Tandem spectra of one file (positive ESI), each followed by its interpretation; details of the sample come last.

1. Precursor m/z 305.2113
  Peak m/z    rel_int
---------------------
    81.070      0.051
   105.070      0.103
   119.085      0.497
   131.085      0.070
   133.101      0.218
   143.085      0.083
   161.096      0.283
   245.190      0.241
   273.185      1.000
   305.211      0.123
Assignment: Composition C19H29O3+; not identified further. RT 611 s.
Annotated peaks: 81.070 C6H9+; 105.070 C8H9+; 119.085 C9H11+; 131.085 C10H11+; 133.101 C10H13+; 143.085 C11H11+; 161.096 C11H13O+; 245.190 C17H25O+; 273.185 C18H25O2+; 305.211 C19H29O3+ precursor
Candidates for C19H28O3 [M+H]+, with the chance of each: CCC=CC=C1C(=O)C=CC1CCCCCCCC(=O)OC: 20%; something else: 80%

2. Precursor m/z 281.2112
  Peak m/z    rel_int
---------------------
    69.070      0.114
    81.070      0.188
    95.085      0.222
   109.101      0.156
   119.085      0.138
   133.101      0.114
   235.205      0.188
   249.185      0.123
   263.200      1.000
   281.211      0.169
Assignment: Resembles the [M+H-2H2O]+ spectrum of FA 18:2;O3 (m/z 293.2111); the precursor differs by -C. Ion formula C17H29O3+. The scaffold is a hypothesis. RT 622 s.
Annotated peaks: 69.070 C5H9+; 81.070 C6H9+; 95.085 C7H11+; 109.101 C8H13+; 119.085 C9H11+; 133.101 C10H13+; 235.205 C16H27O+; 263.200 C17H27O2+; 281.211 C17H29O3+ precursor

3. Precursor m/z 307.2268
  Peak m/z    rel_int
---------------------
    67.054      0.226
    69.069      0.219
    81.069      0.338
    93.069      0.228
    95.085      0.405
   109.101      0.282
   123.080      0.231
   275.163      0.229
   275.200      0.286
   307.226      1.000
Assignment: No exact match. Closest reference: FA 18:3;O2 ([M+H-H2O]+ 293.2111), shifted by +14.0157 (+CH2). That gives C19H31O3+. Treat the relationship as a lead only. RT 607 s.
Annotated peaks: 67.054 C5H7+; 69.069 C5H9+; 81.069 C6H9+; 93.069 C7H9+; 95.085 C7H11+; 109.101 C8H13+; 123.080 C8H11O+; 275.200 C18H27O2+; 307.226 C19H31O3+ precursor

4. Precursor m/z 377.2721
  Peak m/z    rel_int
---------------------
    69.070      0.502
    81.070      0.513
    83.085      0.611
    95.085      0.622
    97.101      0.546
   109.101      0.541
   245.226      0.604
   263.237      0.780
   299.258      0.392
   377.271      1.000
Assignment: C20H41O4S+ fits the precursor and fragments; [M+H]+ of C20H40O4S. Structure not assigned. RT 602 s.
Annotated peaks: 69.070 C5H9+; 81.070 C6H9+; 83.085 C6H11+; 95.085 C7H11+; 97.101 C7H13+; 109.101 C8H13+; 245.226 C18H29+; 263.237 C18H31O+; 299.258 C18H35O3+; 377.271 C20H41O4S+ precursor

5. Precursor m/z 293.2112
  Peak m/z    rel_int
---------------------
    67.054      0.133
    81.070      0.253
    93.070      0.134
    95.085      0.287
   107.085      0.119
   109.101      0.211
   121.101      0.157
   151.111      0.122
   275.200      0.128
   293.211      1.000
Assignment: Composition C18H29O3+; not identified further. RT 607 s.
Annotated peaks: 67.054 C5H7+; 81.070 C6H9+; 93.070 C7H9+; 95.085 C7H11+; 107.085 C8H11+; 109.101 C8H13+; 121.101 C9H13+; 151.111 C10H15O+; 275.200 C18H27O2+; 293.211 C18H29O3+ precursor

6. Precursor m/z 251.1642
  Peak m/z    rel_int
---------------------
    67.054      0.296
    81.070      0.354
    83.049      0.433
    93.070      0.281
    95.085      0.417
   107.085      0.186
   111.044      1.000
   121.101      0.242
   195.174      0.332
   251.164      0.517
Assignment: Composition C15H23O3+; not identified further. RT 600 s.
Annotated peaks: 67.054 C5H7+; 81.070 C6H9+; 83.049 C5H7O+; 93.070 C7H9+; 95.085 C7H11+; 107.085 C8H11+; 111.044 C6H7O2+; 121.101 C9H13+; 195.174 C13H23O+; 251.164 C15H23O3+ precursor

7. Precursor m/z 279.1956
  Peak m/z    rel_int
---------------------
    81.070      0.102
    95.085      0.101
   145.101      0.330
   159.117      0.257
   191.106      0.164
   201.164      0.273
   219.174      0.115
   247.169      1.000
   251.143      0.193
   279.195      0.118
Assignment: Composition C17H27O3+; not identified further. RT 605 s.
Annotated peaks: 81.070 C6H9+; 95.085 C7H11+; 145.101 C11H13+; 159.117 C12H15+; 191.106 C12H15O2+; 201.164 C15H21+; 219.174 C15H23O+; 247.169 C16H23O2+; 279.195 C17H27O3+ precursor

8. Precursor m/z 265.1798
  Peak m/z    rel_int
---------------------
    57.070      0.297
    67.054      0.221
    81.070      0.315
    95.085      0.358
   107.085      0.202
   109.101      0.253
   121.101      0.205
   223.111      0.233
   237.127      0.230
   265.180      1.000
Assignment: Composition C16H25O3+; not identified further. RT 603 s.
Annotated peaks: 57.070 C4H9+; 67.054 C5H7+; 81.070 C6H9+; 95.085 C7H11+; 107.085 C8H11+; 109.101 C8H13+; 121.101 C9H13+; 265.180 C16H25O3+ precursor

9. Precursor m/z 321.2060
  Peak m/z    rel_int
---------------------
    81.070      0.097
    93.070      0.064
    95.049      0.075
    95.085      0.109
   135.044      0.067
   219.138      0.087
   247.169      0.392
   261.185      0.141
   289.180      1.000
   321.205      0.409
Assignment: Composition C19H29O4+; not identified further. RT 594 s.
Annotated peaks: 81.070 C6H9+; 93.070 C7H9+; 95.049 C6H7O+; 95.085 C7H11+; 135.044 C8H7O2+; 219.138 C14H19O2+; 247.169 C16H23O2+; 261.185 C17H25O2+; 289.180 C18H25O3+; 321.205 C19H29O4+ precursor

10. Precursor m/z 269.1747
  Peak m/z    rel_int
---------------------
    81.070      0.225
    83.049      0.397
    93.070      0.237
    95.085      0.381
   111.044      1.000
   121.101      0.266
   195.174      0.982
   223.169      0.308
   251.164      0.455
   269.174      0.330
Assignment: Composition C15H25O4+; not identified further. RT 600 s.
Annotated peaks: 81.070 C6H9+; 83.049 C5H7O+; 93.070 C7H9+; 95.085 C7H11+; 111.044 C6H7O2+; 121.101 C9H13+; 195.174 C13H23O+; 223.169 C14H23O2+; 251.164 C15H23O3+; 269.174 C15H25O4+ precursor

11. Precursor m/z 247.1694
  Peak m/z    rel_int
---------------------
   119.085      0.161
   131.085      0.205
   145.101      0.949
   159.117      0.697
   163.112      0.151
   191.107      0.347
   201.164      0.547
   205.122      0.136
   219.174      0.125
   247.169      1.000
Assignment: Composition C16H23O2+; not identified further. May be an in-source fragment of scan 7. RT 604 s.
Annotated peaks: 119.085 C9H11+; 131.085 C10H11+; 145.101 C11H13+; 159.117 C12H15+; 163.112 C11H15O+; 191.107 C12H15O2+; 201.164 C15H21+; 205.122 C13H17O2+; 219.174 C15H23O+; 247.169 C16H23O2+ precursor

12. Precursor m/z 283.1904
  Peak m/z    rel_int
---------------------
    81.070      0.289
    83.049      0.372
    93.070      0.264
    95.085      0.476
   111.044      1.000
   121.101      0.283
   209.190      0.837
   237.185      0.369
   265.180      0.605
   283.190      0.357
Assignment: Composition C16H27O4+; not identified further. RT 618 s.
Annotated peaks: 81.070 C6H9+; 83.049 C5H7O+; 93.070 C7H9+; 95.085 C7H11+; 111.044 C6H7O2+; 121.101 C9H13+; 209.190 C14H25O+; 237.185 C15H25O2+; 265.180 C16H25O3+; 283.190 C16H27O4+ precursor

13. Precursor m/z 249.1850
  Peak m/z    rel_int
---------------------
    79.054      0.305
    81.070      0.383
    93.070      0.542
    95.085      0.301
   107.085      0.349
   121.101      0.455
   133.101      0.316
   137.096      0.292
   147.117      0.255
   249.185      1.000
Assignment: Composition C16H25O2+; not identified further. RT 592 s.
Annotated peaks: 79.054 C6H7+; 81.070 C6H9+; 93.070 C7H9+; 95.085 C7H11+; 107.085 C8H11+; 121.101 C9H13+; 133.101 C10H13+; 137.096 C9H13O+; 147.117 C11H15+; 249.185 C16H25O2+ precursor

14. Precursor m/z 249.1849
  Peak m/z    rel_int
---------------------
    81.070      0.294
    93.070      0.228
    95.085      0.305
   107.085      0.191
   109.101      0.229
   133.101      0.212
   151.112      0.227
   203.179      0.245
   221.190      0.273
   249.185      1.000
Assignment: Composition C16H25O2+; not identified further. RT 603 s.
Annotated peaks: 81.070 C6H9+; 93.070 C7H9+; 95.085 C7H11+; 107.085 C8H11+; 109.101 C8H13+; 133.101 C10H13+; 151.112 C10H15O+; 203.179 C15H23+; 221.190 C15H25O+; 249.185 C16H25O2+ precursor

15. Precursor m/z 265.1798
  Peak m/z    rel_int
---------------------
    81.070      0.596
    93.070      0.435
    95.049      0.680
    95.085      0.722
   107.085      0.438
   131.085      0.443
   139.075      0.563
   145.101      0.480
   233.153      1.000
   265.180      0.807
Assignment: Composition C16H25O3+; not identified further. RT 595 s.
Annotated peaks: 81.070 C6H9+; 93.070 C7H9+; 95.049 C6H7O+; 95.085 C7H11+; 107.085 C8H11+; 131.085 C10H11+; 139.075 C8H11O2+; 145.101 C11H13+; 233.153 C15H21O2+; 265.180 C16H25O3+ precursor

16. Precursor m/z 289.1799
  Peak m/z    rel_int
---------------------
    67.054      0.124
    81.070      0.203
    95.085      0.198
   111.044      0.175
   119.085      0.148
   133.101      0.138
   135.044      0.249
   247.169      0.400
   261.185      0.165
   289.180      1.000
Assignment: Composition C18H25O3+; not identified further. RT 594 s.
Annotated peaks: 67.054 C5H7+; 81.070 C6H9+; 95.085 C7H11+; 111.044 C6H7O2+; 119.085 C9H11+; 133.101 C10H13+; 135.044 C8H7O2+; 247.169 C16H23O2+; 261.185 C17H25O2+; 289.180 C18H25O3+ precursor

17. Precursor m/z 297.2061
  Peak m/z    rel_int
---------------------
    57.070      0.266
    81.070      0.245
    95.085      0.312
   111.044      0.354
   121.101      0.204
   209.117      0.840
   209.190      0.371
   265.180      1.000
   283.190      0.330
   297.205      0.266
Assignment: Composition C17H29O4+; not identified further. RT 619 s.
Annotated peaks: 57.070 C4H9+; 81.070 C6H9+; 95.085 C7H11+; 111.044 C6H7O2+; 121.101 C9H13+; 209.117 C12H17O3+; 209.190 C14H25O+; 265.180 C16H25O3+; 283.190 C16H27O4+; 297.205 C17H29O4+ precursor

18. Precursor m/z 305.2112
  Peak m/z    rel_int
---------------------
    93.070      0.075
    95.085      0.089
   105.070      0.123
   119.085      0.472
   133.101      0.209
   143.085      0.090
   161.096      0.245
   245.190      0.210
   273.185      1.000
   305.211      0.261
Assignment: Composition C19H29O3+; not identified further. RT 597 s.
Annotated peaks: 93.070 C7H9+; 95.085 C7H11+; 105.070 C8H9+; 119.085 C9H11+; 133.101 C10H13+; 143.085 C11H11+; 161.096 C11H13O+; 245.190 C17H25O+; 273.185 C18H25O2+; 305.211 C19H29O3+ precursor

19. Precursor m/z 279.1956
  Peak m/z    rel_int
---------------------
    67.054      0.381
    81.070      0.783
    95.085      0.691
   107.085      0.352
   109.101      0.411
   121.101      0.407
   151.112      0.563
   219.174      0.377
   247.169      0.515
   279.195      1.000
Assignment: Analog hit: FA 18:3;O | [M+H]+ | delta -16.0313 | -CH4. So [M+H]+ of C17H26O3. The formula is firmer than the structure. RT 589 s.
Annotated peaks: 67.054 C5H7+; 81.070 C6H9+; 95.085 C7H11+; 107.085 C8H11+; 109.101 C8H13+; 121.101 C9H13+; 151.112 C10H15O+; 279.195 C17H27O3+ precursor

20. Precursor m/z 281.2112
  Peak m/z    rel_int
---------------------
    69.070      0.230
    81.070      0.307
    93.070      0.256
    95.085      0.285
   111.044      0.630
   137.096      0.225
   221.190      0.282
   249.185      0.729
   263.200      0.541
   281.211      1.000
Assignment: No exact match. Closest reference: FA 18:3;O ([M+H]+ 295.2268), shifted by -14.0157 (-CH2). Formula C17H28O3, [M+H]+. The formula is firmer than the structure. RT 610 s.
Annotated peaks: 69.070 C5H9+; 81.070 C6H9+; 93.070 C7H9+; 95.085 C7H11+; 137.096 C9H13O+; 263.200 C17H27O2+; 281.211 C17H29O3+ precursor

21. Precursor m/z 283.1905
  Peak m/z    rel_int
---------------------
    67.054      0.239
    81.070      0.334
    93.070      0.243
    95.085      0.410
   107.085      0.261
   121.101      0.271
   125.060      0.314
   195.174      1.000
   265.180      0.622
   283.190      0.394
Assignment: Composition C16H27O4+; not identified further. RT 609 s.
Annotated peaks: 67.054 C5H7+; 81.070 C6H9+; 93.070 C7H9+; 95.085 C7H11+; 107.085 C8H11+; 121.101 C9H13+; 125.060 C7H9O2+; 195.174 C13H23O+; 265.180 C16H25O3+; 283.190 C16H27O4+ precursor

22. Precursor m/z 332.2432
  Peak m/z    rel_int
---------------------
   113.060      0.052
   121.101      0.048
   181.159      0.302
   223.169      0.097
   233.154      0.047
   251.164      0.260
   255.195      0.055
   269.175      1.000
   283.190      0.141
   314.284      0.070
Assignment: Likely formula C17H30O5 ([M+NH4]+, ion C17H34NO5+). RT 590 s.
Annotated peaks: 113.060 C6H9O2+; 121.101 C9H13+; 181.159 C12H21O+; 223.169 C14H23O2+; 233.154 C15H21O2+; 251.164 C15H23O3+; 255.195 C15H27O3+; 269.175 C15H25O4+; 283.190 C16H27O4+

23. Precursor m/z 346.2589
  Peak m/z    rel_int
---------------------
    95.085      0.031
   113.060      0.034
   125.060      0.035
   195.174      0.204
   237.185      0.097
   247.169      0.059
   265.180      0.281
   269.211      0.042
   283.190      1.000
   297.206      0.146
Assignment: Composition C18H36NO5+; not identified further. RT 608 s.
Annotated peaks: 195.174 C13H23O+; 237.185 C15H25O2+; 247.169 C16H23O2+; 265.180 C16H25O3+; 269.211 C16H29O3+; 283.190 C16H27O4+; 297.206 C17H29O4+

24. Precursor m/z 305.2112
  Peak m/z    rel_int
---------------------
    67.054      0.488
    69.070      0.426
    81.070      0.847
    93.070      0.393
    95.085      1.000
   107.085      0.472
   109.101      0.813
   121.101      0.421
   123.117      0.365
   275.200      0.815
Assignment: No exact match. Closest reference: FA 18:3;O2 ([M+H-H2O]+ 293.2111), shifted by +12.0000 (+C). That gives C19H29O3+. The link is tentative. RT 617 s.
Annotated peaks: 67.054 C5H7+; 69.070 C5H9+; 81.070 C6H9+; 93.070 C7H9+; 95.085 C7H11+; 107.085 C8H11+; 109.101 C8H13+; 121.101 C9H13+; 123.117 C9H15+; 275.200 C18H27O2+

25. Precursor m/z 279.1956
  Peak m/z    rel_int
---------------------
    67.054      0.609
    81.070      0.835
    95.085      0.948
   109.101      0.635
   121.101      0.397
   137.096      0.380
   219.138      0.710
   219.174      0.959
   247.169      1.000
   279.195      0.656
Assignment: Composition C17H27O3+; not identified further. RT 599 s.
Annotated peaks: 67.054 C5H7+; 81.070 C6H9+; 95.085 C7H11+; 109.101 C8H13+; 121.101 C9H13+; 137.096 C9H13O+; 219.138 C14H19O2+; 219.174 C15H23O+; 247.169 C16H23O2+; 279.195 C17H27O3+ precursor

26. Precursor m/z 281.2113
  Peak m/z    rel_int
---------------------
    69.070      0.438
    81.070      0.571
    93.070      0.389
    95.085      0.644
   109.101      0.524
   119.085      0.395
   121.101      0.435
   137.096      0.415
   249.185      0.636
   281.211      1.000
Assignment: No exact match. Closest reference: FA 18:3;O ([M+H]+ 295.2268), shifted by -14.0157 (-CH2). Ion C17H29O3+, neutral C17H28O3. The formula is firmer than the structure. RT 596 s.
Annotated peaks: 69.070 C5H9+; 81.070 C6H9+; 93.070 C7H9+; 95.085 C7H11+; 109.101 C8H13+; 119.085 C9H11+; 121.101 C9H13+; 137.096 C9H13O+; 281.211 C17H29O3+ precursor

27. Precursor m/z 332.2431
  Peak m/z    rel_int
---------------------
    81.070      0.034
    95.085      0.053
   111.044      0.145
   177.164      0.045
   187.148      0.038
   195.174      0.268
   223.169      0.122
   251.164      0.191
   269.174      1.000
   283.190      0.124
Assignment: Composition C17H34NO5+; not identified further. RT 599 s.
Annotated peaks: 95.085 C7H11+; 111.044 C6H7O2+; 177.164 C13H21+; 195.174 C13H23O+; 223.169 C14H23O2+; 251.164 C15H23O3+; 269.174 C15H25O4+; 283.190 C16H27O4+

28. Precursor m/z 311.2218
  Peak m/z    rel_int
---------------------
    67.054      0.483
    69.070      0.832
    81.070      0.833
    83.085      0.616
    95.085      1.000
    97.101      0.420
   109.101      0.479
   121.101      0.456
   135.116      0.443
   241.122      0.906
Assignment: Composition C18H31O4+; not identified further. RT 617 s.
Annotated peaks: 67.054 C5H7+; 69.070 C5H9+; 81.070 C6H9+; 83.085 C6H11+; 95.085 C7H11+; 97.101 C7H13+; 109.101 C8H13+; 121.101 C9H13+; 135.116 C10H15+

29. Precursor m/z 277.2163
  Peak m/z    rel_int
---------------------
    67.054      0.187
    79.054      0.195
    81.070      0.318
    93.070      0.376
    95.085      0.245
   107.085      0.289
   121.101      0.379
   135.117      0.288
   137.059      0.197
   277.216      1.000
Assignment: Composition C18H29O2+; not identified further. RT 622 s.
Annotated peaks: 67.054 C5H7+; 79.054 C6H7+; 81.070 C6H9+; 93.070 C7H9+; 95.085 C7H11+; 107.085 C8H11+; 121.101 C9H13+; 135.117 C10H15+; 137.059 C8H9O2+; 277.216 C18H29O2+ precursor

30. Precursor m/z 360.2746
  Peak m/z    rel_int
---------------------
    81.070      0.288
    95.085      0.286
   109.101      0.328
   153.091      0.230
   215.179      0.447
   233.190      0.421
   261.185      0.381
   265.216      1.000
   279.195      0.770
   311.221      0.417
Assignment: Composition C19H38NO5+; not identified further. RT 615 s.
Annotated peaks: 81.070 C6H9+; 95.085 C7H11+; 109.101 C8H13+; 153.091 C9H13O2+; 215.179 C16H23+; 233.190 C16H25O+; 261.185 C17H25O2+; 265.216 C17H29O2+; 279.195 C17H27O3+; 311.221 C18H31O4+

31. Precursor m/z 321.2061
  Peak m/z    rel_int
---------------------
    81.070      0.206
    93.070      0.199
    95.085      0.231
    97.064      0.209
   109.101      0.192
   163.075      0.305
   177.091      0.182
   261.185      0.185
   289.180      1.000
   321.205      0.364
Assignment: Composition C19H29O4+; not identified further. RT 624 s.
Annotated peaks: 81.070 C6H9+; 93.070 C7H9+; 95.085 C7H11+; 97.064 C6H9O+; 109.101 C8H13+; 163.075 C10H11O2+; 177.091 C11H13O2+; 261.185 C17H25O2+; 289.180 C18H25O3+; 321.205 C19H29O4+ precursor

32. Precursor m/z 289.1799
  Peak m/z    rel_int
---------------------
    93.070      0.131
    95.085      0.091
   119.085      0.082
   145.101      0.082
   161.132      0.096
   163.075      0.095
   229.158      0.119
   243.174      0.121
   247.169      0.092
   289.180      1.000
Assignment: Composition C18H25O3+; not identified further. Co-elutes with scan 31, which gives this ion as a fragment: possibly formed in the source. RT 625 s.
Annotated peaks: 93.070 C7H9+; 95.085 C7H11+; 119.085 C9H11+; 145.101 C11H13+; 161.132 C12H17+; 163.075 C10H11O2+; 229.158 C16H21O+; 243.174 C17H23O+; 247.169 C16H23O2+; 289.180 C18H25O3+ precursor

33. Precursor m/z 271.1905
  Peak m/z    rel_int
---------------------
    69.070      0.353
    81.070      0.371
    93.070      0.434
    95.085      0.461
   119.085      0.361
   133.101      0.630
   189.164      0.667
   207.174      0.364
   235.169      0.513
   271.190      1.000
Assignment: Composition C15H27O4+; not identified further. Likely class: Fatty Acyls. RT 596 s.
Annotated peaks: 69.070 C5H9+; 81.070 C6H9+; 93.070 C7H9+; 95.085 C7H11+; 119.085 C9H11+; 133.101 C10H13+; 189.164 C14H21+; 207.174 C14H23O+; 235.169 C15H23O2+; 271.190 C15H27O4+ precursor

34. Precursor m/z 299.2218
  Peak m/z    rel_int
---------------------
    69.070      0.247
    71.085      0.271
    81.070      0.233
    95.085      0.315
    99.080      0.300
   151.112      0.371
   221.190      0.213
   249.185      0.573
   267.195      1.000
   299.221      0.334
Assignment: Likely formula C17H30O4 ([M+H]+, ion C17H31O4+). RT 593 s.
Annotated peaks: 69.070 C5H9+; 71.085 C5H11+; 81.070 C6H9+; 95.085 C7H11+; 99.080 C6H11O+; 151.112 C10H15O+; 221.190 C15H25O+; 249.185 C16H25O2+; 267.195 C16H27O3+; 299.221 C17H31O4+ precursor

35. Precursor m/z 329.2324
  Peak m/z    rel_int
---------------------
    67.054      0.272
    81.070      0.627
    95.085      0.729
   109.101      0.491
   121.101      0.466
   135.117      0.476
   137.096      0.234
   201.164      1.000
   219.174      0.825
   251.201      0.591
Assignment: Likely formula C18H32O5 ([M+H]+, ion C18H33O5+). RT 598 s.
Annotated peaks: 67.054 C5H7+; 81.070 C6H9+; 95.085 C7H11+; 109.101 C8H13+; 121.101 C9H13+; 135.117 C10H15+; 137.096 C9H13O+; 201.164 C15H21+; 219.174 C15H23O+; 251.201 C16H27O2+

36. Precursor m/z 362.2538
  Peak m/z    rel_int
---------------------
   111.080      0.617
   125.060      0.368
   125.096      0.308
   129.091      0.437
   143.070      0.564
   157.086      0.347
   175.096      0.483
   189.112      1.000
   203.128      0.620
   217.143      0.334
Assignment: Composition C18H36NO6+; not identified further. Likely class: Fatty Acyls. RT 606 s.
Annotated peaks: 111.080 C7H11O+; 125.060 C7H9O2+; 125.096 C8H13O+; 129.091 C7H13O2+; 143.070 C7H11O3+; 157.086 C8H13O3+; 175.096 C8H15O4+; 189.112 C9H17O4+; 203.128 C10H19O4+; 217.143 C11H21O4+

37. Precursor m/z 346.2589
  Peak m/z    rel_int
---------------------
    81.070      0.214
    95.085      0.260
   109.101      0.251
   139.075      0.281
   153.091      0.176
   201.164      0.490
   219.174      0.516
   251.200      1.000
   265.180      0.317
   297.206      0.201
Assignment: Composition C18H36NO5+; not identified further. RT 596 s.
Annotated peaks: 81.070 C6H9+; 95.085 C7H11+; 109.101 C8H13+; 139.075 C8H11O2+; 153.091 C9H13O2+; 201.164 C15H21+; 219.174 C15H23O+; 251.200 C16H27O2+; 265.180 C16H25O3+; 297.206 C17H29O4+

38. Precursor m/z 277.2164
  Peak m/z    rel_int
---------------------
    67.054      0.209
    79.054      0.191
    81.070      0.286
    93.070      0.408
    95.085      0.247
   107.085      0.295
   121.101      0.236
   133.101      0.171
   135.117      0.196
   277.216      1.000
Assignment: Composition C18H29O2+; not identified further. RT 612 s.
Annotated peaks: 67.054 C5H7+; 79.054 C6H7+; 81.070 C6H9+; 93.070 C7H9+; 95.085 C7H11+; 107.085 C8H11+; 121.101 C9H13+; 133.101 C10H13+; 135.117 C10H15+; 277.216 C18H29O2+ precursor

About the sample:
MS platform: Orbitrap Fusion Lumos
Preparation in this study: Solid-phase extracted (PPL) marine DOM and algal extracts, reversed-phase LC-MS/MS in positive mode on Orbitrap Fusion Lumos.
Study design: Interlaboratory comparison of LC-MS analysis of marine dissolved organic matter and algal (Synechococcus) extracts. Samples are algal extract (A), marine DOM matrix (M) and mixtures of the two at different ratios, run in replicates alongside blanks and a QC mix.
Sample metadata: method: positive mode, MS2, Orbitrap Fusion Lumos; material: algal extract mixed with marine dissolved organic matter
Data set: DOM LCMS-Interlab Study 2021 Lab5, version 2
